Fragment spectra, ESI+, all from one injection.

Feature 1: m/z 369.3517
369.352 999 C27H45+ precursor
161.133 201 C12H17+
147.116 160
135.117 151 C10H15+
57.071 126 C4H9+
95.086 109 C7H11+
175.148 103 C13H19+
85.102 99 C6H13+
149.133 92 C11H17+
243.209 83
83.086 79 C6H11+
109.102 65 C8H13+
71.086 65 C5H11+
265.294 65
167.797 63
215.960 58
213.910 56
Ion formula C27H45+; adduct and structure open. Likely class: Steroids and steroid derivatives. Retention 46.6 min.

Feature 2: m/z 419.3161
107.049 999 C7H7O+
71.086 346 C5H11+
149.060 243 C9H9O2+
149.024 220 C8H5O3+
85.102 219 C6H13+
57.071 138 C4H9+
167.070 62 C9H11O3+
249.285 42
127.148 41 C9H19+
412.504 37
258.991 33
308.307 33
193.130 32
Likely formula C26H42O4 ([M+H]+, ion C26H43O4+). Retention 46.6 min.

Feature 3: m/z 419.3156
107.050 999 C7H7O+
71.086 313 C5H11+
149.060 286 C9H9O2+
85.102 253 C6H13+
149.023 164 C8H5O3+
57.071 132 C4H9+
167.070 75 C9H11O3+
127.148 44 C9H19+
121.065 38
277.118 33
247.198 31
395.419 26
63.092 23
53.982 22
Likely formula C26H42O4 ([M+H]+, ion C26H43O4+). Retention 46.4 min.

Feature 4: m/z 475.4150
107.049 999 C7H7O+
149.060 962 C9H9O2+
167.070 267 C9H11O3+
163.112 180 C11H15O+
57.071 118 C4H9+
71.086 68 C5H11+
121.065 57 C8H9O+
85.102 39
419.353 39
205.123 31
Ion formula C31H55O3+; adduct and structure open. Likely class: Fatty Acyls. Retention 46.1 min.

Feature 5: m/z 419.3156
107.050 999 C7H7O+
149.060 289 C9H9O2+
71.086 258 C5H11+
85.102 191 C6H13+
57.071 174 C4H9+
149.023 162 C8H5O3+
127.148 49 C9H19+
110.884 29
132.125 27
Likely formula C26H42O4 ([M+H]+, ion C26H43O4+). Retention 46.8 min.

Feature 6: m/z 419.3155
107.050 999 C7H7O+
71.086 341 C5H11+
149.060 308 C9H9O2+
85.102 222 C6H13+
149.023 159 C8H5O3+
57.071 149 C4H9+
167.070 47 C9H11O3+
127.149 36
121.065 33
167.036 31
169.067 31
374.706 30
110.902 30
132.031 26
Likely formula C26H42O4 ([M+H]+, ion C26H43O4+). Retention 46.7 min.

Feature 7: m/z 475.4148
107.050 999 C7H7O+
149.060 952 C9H9O2+
167.070 279 C9H11O3+
163.112 152 C11H15O+
57.071 109 C4H9+
71.086 62 C5H11+
85.102 56 C6H13+
419.353 55 C27H47O3+
205.122 47 C13H17O2+
121.065 38
Ion formula C31H55O3+; adduct and structure open. Likely class: Fatty Acyls. Retention 46.7 min.

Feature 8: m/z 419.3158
107.050 999 C7H7O+
71.086 328 C5H11+
149.060 298 C9H9O2+
85.102 189 C6H13+
57.071 150 C4H9+
149.024 140 C8H5O3+
127.148 55 C9H19+
167.071 42 C9H11O3+
131.988 32
197.074 31
234.135 29
249.259 28
90.977 27
325.692 25
Likely formula C26H42O4 ([M+H]+, ion C26H43O4+). Retention 46.2 min.

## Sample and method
Organism: Natronolimnobius baerhuensis
Mass spectrometer: Q Exactive
Material: archaeal cells, intact polar lipids
Strain: JCM 12253
Title: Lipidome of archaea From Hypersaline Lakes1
